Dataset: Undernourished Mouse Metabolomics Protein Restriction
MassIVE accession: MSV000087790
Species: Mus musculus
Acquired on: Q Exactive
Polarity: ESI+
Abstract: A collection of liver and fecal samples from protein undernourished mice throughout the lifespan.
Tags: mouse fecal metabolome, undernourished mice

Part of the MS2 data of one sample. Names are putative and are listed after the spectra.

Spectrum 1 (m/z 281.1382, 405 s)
55.0544/12 [C4H7+]
57.0337/14 [C3H5O+]
57.0701/8 [C4H9+]
61.0285/10 [C2H5O2+]
67.0542/7 [C5H7+]
69.0334/51 [C4H5O+]
69.0699/7 [C5H9+]
81.0333/5 [C5H5O+]
81.0697/14 [C6H9+]
83.0490/15 [C5H7O+]
83.0852/7 [C6H11+]
85.0283/12 [C4H5O2+]
91.0388/8 [C3H7O3+]
93.0698/9 [C7H9+]
95.0852/11 [C7H11+]
97.1010/7 [C7H13+]
99.0438/6 [C5H7O2+]
105.0697/9 [C8H9+]
107.0853/90 [C8H11+]
109.1009/9 [C8H13+]
111.0440/7 [C6H7O2+]
119.0853/12 [C9H11+]
121.1012/6 [C9H13+]
129.0546/6 [C6H9O3+]
135.0803/100 [C9H11O+]
147.0649/12 [C6H11O4+]
245.2258/7
263.2366/6
Spectrum 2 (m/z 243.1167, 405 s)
91.0540/5 [C7H7+]
114.9562/2
115.0539/2
165.0696/100 [C13H9+ loss of C6H6]
202.0772/1
215.0854/4 [C17H11+ loss of C2H4]
227.0867/1
228.0929/18 [C18H12+•]
241.1011/2
243.1163/95 [C19H15+ precursor]
Spectrum 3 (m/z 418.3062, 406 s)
53.0600/4
66.0011/5
71.0855/9 [C5H11+]
83.0608/4 [C4H7N2+]
95.0600/7 [C5H7N2+]
110.0711/100 [C5H8N3+]
111.0440/6 [C6H7O2+]
119.0854/35 [C9H11+]
120.0889/20
149.0232/6 [C8H5O3+]
156.0765/37 [C6H10N3O2+]
266.8999/5
321.6692/6
328.1090/5
360.9194/6
401.2163/17
418.3055/55 [C24H40N3O3+ precursor]
Spectrum 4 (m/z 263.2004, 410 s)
55.0545/33 [C4H7+]
67.0543/42 [C5H7+]
69.0698/27 [C5H9+]
79.0541/64 [C6H7+]
81.0698/45 [C6H9+]
91.0541/68 [C7H7+]
93.0697/100 [C7H9+]
95.0853/31 [C7H11+]
105.0697/99 [C8H9+]
107.0855/35 [C8H11+]
117.0697/22 [C9H9+]
119.0854/77 [C9H11+]
121.1011/21 [C9H13+]
131.0854/32 [C10H11+]
133.1007/67 [C10H13+]
135.1166/21 [C10H15+]
145.1008/16 [C11H13+]
147.1167/40 [C11H15+]
149.1323/18 [C11H17+]
161.0959/27 [C11H13O+]
161.1318/29 [C12H17+]
175.1115/27 [C12H15O+ loss of C5H12O]
179.1062/19 [C11H15O2+ loss of C6H12]
193.1221/20 [C12H17O2+ loss of C5H10]
203.1792/23 [C15H23+ loss of C2H4O2]
227.1787/17 [C17H23+ loss of 2 H2O]
245.1888/24 [C17H25O+ loss of H2O]
263.2001/96 [C17H27O2+ precursor]
Spectrum 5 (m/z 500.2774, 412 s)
55.0180/3
55.0544/8 [C4H7+]
57.0337/9 [C3H5O+]
67.0542/31 [C5H7+]
69.0698/5 [C5H9+]
79.0541/31 [C6H7+]
81.0697/22 [C6H9+]
91.0541/33 [C7H7+]
93.0697/26 [C7H9+]
95.0854/18 [C7H11+]
97.0648/4 [C6H9O+]
105.0697/17 [C8H9+]
107.0853/11 [C8H11+]
109.1010/4
117.0697/11 [C9H9+]
119.0853/13 [C9H11+]
121.1010/6 [C9H13+]
129.0544/7 [C6H9O3+]
129.0692/6 [C10H9+]
131.0852/14 [C10H11+]
133.1010/6 [C10H13+]
143.0853/3
145.1010/8 [C11H13+]
147.1165/3
159.1163/4 [C12H15+]
359.2571/100 [C23H35O3+]
482.2648/3
500.2766/41 [C25H43NO7P+ precursor]
Spectrum 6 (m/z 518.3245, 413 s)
60.0809/10 [C3H10N+]
71.0729/2
86.0962/44 [C5H12N+]
98.9840/1
104.1066/3
124.9996/26 [C2H6O4P+]
184.0729/100 [C5H15NO4P+]
500.3115/2
518.3237/43 [C26H49NO7P+ precursor]
Spectrum 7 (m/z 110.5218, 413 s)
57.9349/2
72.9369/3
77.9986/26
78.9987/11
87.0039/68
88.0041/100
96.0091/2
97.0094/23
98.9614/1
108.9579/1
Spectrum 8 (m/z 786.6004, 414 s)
60.0809/9 [C3H10N+]
71.0730/3
75.8995/2
86.0963/46 [C5H12N+]
88.9544/2
104.1064/4
124.9994/21 [C2H6O4P+]
184.0729/100 [C5H15NO4P+]
244.9288/3
253.9818/3
317.7820/2
317.8956/2
319.0340/2
360.8756/3
669.0644/3
700.6467/3
786.5999/28 [C44H85NO8P+ precursor]
Spectrum 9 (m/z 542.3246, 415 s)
60.0809/9 [C3H10N+]
71.0728/2
86.0962/41 [C5H12N+]
98.9839/2
104.1068/4
124.9995/27 [C2H6O4P+]
184.0729/100 [C5H15NO4P+]
524.3134/2
542.3236/38 [C28H49NO7P+ precursor]
Spectrum 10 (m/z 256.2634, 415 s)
57.0700/8 [C4H9+]
88.0756/10 [C4H10NO+]
95.0853/5 [C7H11+]
130.8623/3
137.9226/4
244.8819/4
252.9312/5
256.2628/100 [C16H34NO+ precursor]
Spectrum 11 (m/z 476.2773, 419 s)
55.0545/9 [C4H7+]
57.0336/6 [C3H5O+]
62.0601/30 [C2H8NO+]
67.0542/27 [C5H7+]
69.0698/8 [C5H9+]
79.0541/20 [C6H7+]
81.0698/29 [C6H9+]
83.0855/5 [C6H11+]
91.0540/8 [C7H7+]
93.0697/20 [C7H9+]
95.0855/27 [C7H11+]
97.0647/2
98.9839/4 [H4O4P+]
105.0698/5 [C8H9+]
107.0853/10 [C8H11+]
109.1009/5 [C8H13+]
119.0854/6 [C9H11+]
121.1009/8 [C9H13+]
123.1165/3
131.0850/5 [C10H11+]
133.1010/3
135.1168/3
147.1160/3
159.1167/3
304.2639/4 [C20H34NO+]
335.2574/88 [C21H35O3+]
458.2654/33 [C23H41NO6P+ loss of H2O]
476.2766/100 [C23H43NO7P+ precursor]
Spectrum 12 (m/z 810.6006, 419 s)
60.0810/8 [C3H10N+]
86.0963/43 [C5H12N+]
97.0808/3
98.9838/5 [H4O4P+]
99.9466/3
104.1065/5 [C5H14NO+]
124.0367/3
124.9996/27 [C2H6O4P+]
184.0731/100 [C5H15NO4P+]
535.4300/3
601.1042/4
810.6008/22 [C46H85NO8P+ precursor]
Spectrum 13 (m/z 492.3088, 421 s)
51.9604/1
55.0544/2
57.0700/2
60.0809/19 [C3H10N+]
67.0543/1
69.0697/2
71.0728/5
79.0541/2
81.0695/2
86.0963/53 [C5H12N+]
95.0852/2
96.1063/1
97.9550/1
98.9839/3
104.1068/96 [C5H14NO+]
124.9995/27 [C2H6O4P+]
184.0731/87 [C5H15NO4P+]
215.9126/2
241.9502/1
336.8093/2
474.2964/5 [C24H45NO6P+ loss of H2O]
492.3080/100 [C24H47NO7P+ precursor]
Spectrum 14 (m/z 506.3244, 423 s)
58.0780/2
60.0808/13 [C3H10N+]
67.0542/3
86.0962/50 [C5H12N+]
104.1068/76 [C5H14NO+]
124.9995/25 [C2H6O4P+]
175.8136/3
184.0730/100 [C5H15NO4P+]
250.1849/3
275.8047/3
506.3234/87 [C25H49NO7P+ precursor]
Spectrum 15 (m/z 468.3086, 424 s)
57.0701/3
60.0809/13 [C3H10N+]
71.0730/3
71.0855/2
81.0699/1
86.0963/43 [C5H12N+]
95.0855/2
98.9841/2
104.1068/100 [C5H14NO+]
124.9996/20 [C2H6O4P+]
184.0730/72 [C5H15NO4P+]
285.2422/2
450.2974/6 [C22H45NO6P+ loss of H2O]
468.3079/89 [C22H47NO7P+ precursor]
Spectrum 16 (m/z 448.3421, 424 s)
55.0544/4 [C4H7+]
57.0336/4 [C3H5O+]
58.0650/1 [C3H8N+]
60.0809/15 [C3H10N+]
67.0543/11 [C5H7+]
69.0699/5 [C5H9+]
79.0540/8 [C6H7+]
81.0698/11 [C6H9+]
83.0853/1 [C6H11+]
85.0283/68 [C4H5O2+]
91.0541/5 [C7H7+]
93.0698/7 [C7H9+]
95.0855/8 [C7H11+]
101.0056/1
105.0698/3 [C8H9+]
107.0854/4 [C8H11+]
109.1010/3 [C8H13+]
117.0696/1 [C9H9+]
119.0851/3 [C9H11+]
121.1010/4 [C9H13+]
129.0780/1
131.0856/2 [C10H11+]
133.1010/2 [C10H13+]
144.1015/3 [C7H14NO2+]
147.1163/2
234.1724/1
261.7364/1
448.3414/100 [C27H46NO4+ precursor]
Spectrum 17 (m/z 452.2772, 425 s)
55.0544/14 [C4H7+]
57.0337/6 [C3H5O+]
57.0700/5 [C4H9+]
62.0601/46 [C2H8NO+]
67.0542/10 [C5H7+]
69.0698/23 [C5H9+]
71.0853/3
79.0542/4 [C6H7+]
81.0698/13 [C6H9+]
83.0854/14 [C6H11+]
93.0697/8 [C7H9+]
95.0854/12 [C7H11+]
97.1010/8 [C7H13+]
98.9839/5 [H4O4P+]
107.0854/5 [C8H11+]
109.1010/5 [C8H13+]
121.1010/8 [C9H13+]
123.1168/3
135.1165/6 [C10H15+]
149.1321/2
155.0101/6 [C3H8O5P+]
219.2095/2
237.2203/3
280.2629/8 [C18H34NO+]
311.2575/92 [C19H35O3+]
391.2249/4 [C19H36O6P+ loss of C2H7NO]
434.2660/59 [C21H41NO6P+ loss of H2O]
452.2764/100 [C21H43NO7P+ precursor]
Spectrum 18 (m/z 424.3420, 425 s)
55.0545/5 [C4H7+]
57.0336/3
60.0810/14 [C3H10N+]
67.0541/3
69.0698/7 [C5H9+]
81.0697/3
83.0853/4
85.0283/100 [C4H5O2+]
93.0697/1
95.0854/3
97.1011/2
107.0852/1
109.1008/2
144.1015/4
424.3415/71 [C25H46NO4+ precursor]
Spectrum 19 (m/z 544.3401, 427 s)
60.0809/9 [C3H10N+]
67.0543/2
71.0730/2
79.0544/1
81.0696/2
86.0963/49 [C5H12N+]
88.0392/1
91.0540/1
93.0697/2
98.9838/3
104.1067/6 [C5H14NO+]
119.0852/1
124.9996/25 [C2H6O4P+]
184.0730/100 [C5H15NO4P+]
359.2583/3
526.3257/1
544.3391/39 [C28H51NO7P+ precursor]
Spectrum 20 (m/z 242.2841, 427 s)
53.0025/1
57.0701/48 [C4H9+]
69.0696/1
71.0855/29 [C5H11+]
81.0000/1
85.1011/15 [C6H13+]
99.1165/1
201.2043/1
214.2164/1
242.2837/100 [C16H36N+ precursor]
Spectrum 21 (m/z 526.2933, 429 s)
53.0388/2
55.0545/8 [C4H7+]
57.0337/8 [C3H5O+]
67.0543/38 [C5H7+]
69.0698/6 [C5H9+]
77.0385/3
79.0541/36 [C6H7+]
81.0698/22 [C6H9+]
91.0541/38 [C7H7+]
93.0698/29 [C7H9+]
95.0488/4
95.0854/13 [C7H11+]
105.0698/21 [C8H9+]
107.0854/10 [C8H11+]
109.1010/2
117.0697/11 [C9H9+]
119.0854/14 [C9H11+]
121.1010/4
129.0696/5 [C10H9+]
131.0854/11 [C10H11+]
133.1010/6 [C10H13+]
143.0854/4 [C11H11+]
145.1010/6 [C11H13+]
157.1013/2
159.1163/2
385.2730/100 [C25H37O3+]
508.2819/3
526.2927/44 [C27H45NO7P+ precursor]
Spectrum 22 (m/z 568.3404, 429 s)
60.0809/10 [C3H10N+]
71.0729/3
86.0962/49 [C5H12N+]
98.9839/2
104.1068/4 [C5H14NO+]
124.9996/28 [C2H6O4P+]
184.0729/100 [C5H15NO4P+]
550.3284/1
568.3388/32 [C30H51NO7P+ precursor]

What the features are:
1 (281.1382): Ion formula C15H21O5+; adduct and structure open.
Possible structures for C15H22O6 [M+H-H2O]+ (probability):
  Cc1ccc(C2OC(CO)C(O)C(C(O)CO)O2)cc1C (0.27)
  Cc1ccc(C2OCC(O)C(C(O)C(O)CO)O2)cc1C (0.09)
  Cc1ccc(C2OCC(O)C(C(O)C(O)CO)O2)c(C)c1 (0.07)
  not listed (0.57)
2 (243.1167): Ion formula C19H15+; adduct and structure open. Likely class: Triphenyl compounds.
3 (418.3062): Ion C24H40N3O3+, likely [M+H]+ of C24H39N3O3; structure open. Likely class: Carboxylic acids and derivatives.
4 (263.2004): Ion formula C17H27O2+; adduct and structure open.
5 (500.2774): lysophosphatidylethanolamine; LPE 20:5; C25H42NO7P; [M+H]+.
6 (518.3245): Level 3: LPC 18:3 | C26H48NO7P | [M+H]+. Double-bond position and branching are not determined.
7 (110.5218): Unassigned.
8 (786.6004): phosphatidylcholine; PC 36:2; C44H84NO8P; [M+H]+.
9 (542.3246): Lipid: LPC 20:5 (C28H48NO7P, [M+H]+).
10 (256.2634): Ion C16H34NO+, likely [M+H]+ of C16H33NO; structure open.
Possible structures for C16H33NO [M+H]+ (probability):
  4-Dodecylmorpholine, CCCCCCCCCCCCN1CCOCC1 (0.22)
  not listed (0.78)
11 (476.2773): LPE 18:3, C23H42NO7P, [M+H]+; lysophosphatidylethanolamine by its class-specific fragments.
12 (810.6006): [M+H]+ of PC 38:4, C46H84NO8P (rule-based lipid annotation).
13 (492.3088): [M+H]+ of LPC 16:2, C24H46NO7P (rule-based lipid annotation).
14 (506.3244): LPC 17:2, C25H48NO7P, [M+H]+; lysophosphatidylcholine by its class-specific fragments.
15 (468.3086): [M+H]+ of LPC 14:0, C22H46NO7P (rule-based lipid annotation). Branching and the place of the chain on the backbone are not determined.
16 (448.3421): C27H45NO4, seen as [M+H]+: CAR 20:4. Belongs to acylcarnitine.
17 (452.2772): Level 3: LPE 16:1 | C21H42NO7P | [M+H]+.
18 (424.3420): Ion formula C25H46NO4+; adduct and structure open. Likely class: Fatty Acyls.
19 (544.3401): Fragments are those of a lysophosphatidylcholine. Mass fits LPC 20:4, C28H50NO7P, as [M+H]+. Double-bond position and branching are not determined.
20 (242.2841): Ion formula C16H36N+; adduct and structure open. Likely class: Organonitrogen compounds.
21 (526.2933): [M+H]+ of LPE 22:6, C27H44NO7P (rule-based lipid annotation).
22 (568.3404): [M+H]+ of LPC 22:6, C30H50NO7P (rule-based lipid annotation).
